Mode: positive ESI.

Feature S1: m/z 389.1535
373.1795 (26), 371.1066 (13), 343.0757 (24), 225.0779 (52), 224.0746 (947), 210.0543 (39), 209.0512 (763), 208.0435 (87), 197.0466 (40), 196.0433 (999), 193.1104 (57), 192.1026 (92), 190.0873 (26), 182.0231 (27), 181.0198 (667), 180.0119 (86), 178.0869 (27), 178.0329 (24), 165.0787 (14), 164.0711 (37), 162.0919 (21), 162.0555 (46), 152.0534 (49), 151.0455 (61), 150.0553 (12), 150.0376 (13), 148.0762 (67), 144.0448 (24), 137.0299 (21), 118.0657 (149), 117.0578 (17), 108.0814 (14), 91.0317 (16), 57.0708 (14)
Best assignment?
No confident match or formula. It comes off at 1436 s.

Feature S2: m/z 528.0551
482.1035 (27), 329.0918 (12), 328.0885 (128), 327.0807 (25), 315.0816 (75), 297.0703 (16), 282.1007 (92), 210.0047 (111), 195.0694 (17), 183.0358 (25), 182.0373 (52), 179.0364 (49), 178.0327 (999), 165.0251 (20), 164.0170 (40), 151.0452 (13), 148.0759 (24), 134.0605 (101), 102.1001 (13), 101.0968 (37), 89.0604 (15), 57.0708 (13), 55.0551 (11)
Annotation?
Unknown. It comes off at 1441 s.

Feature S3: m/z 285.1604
285.1605 (999, C17H21N2O2+ precursor), 271.1404 (108), 270.1371 (939, C16H18N2O2+•), 269.1294 (31), 255.1134 (48, C15H15N2O2+ (C2H6 lost)), 241.0966 (12), 239.0962 (11), 200.0479 (22), 188.0713 (19), 167.9939 (24), 119.9942 (12), 88.0224 (10), 85.0657 (10)
What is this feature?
C17H21N2O2+; most likely C17H20N2O2 as [M+H]+. No structure assigned. It comes off at 1444 s.

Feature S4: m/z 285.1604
285.1606 (833, C17H21N2O2+ precursor), 271.1404 (109), 270.1370 (999, C16H18N2O2+•), 269.1303 (44, C16H17N2O2+ (CH4 lost)), 255.1136 (66, C15H15N2O2+ (C2H6 lost)), 188.0717 (19), 167.9943 (25), 88.0224 (12), 71.0866 (11)
What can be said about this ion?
C17H21N2O2+; most likely C17H20N2O2 as [M+H]+. No structure assigned. It comes off at 1455 s.

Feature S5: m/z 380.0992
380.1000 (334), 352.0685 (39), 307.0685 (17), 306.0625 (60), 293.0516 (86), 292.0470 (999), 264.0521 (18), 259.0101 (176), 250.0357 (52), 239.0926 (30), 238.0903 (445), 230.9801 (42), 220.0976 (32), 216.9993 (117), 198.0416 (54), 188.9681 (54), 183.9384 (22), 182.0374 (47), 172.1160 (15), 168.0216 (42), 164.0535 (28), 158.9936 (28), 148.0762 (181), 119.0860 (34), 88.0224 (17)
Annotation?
Not annotated. It comes off at 1458 s.

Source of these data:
Source given for the study: environmental samples
Run details: method: hydroxyl derivatization
Data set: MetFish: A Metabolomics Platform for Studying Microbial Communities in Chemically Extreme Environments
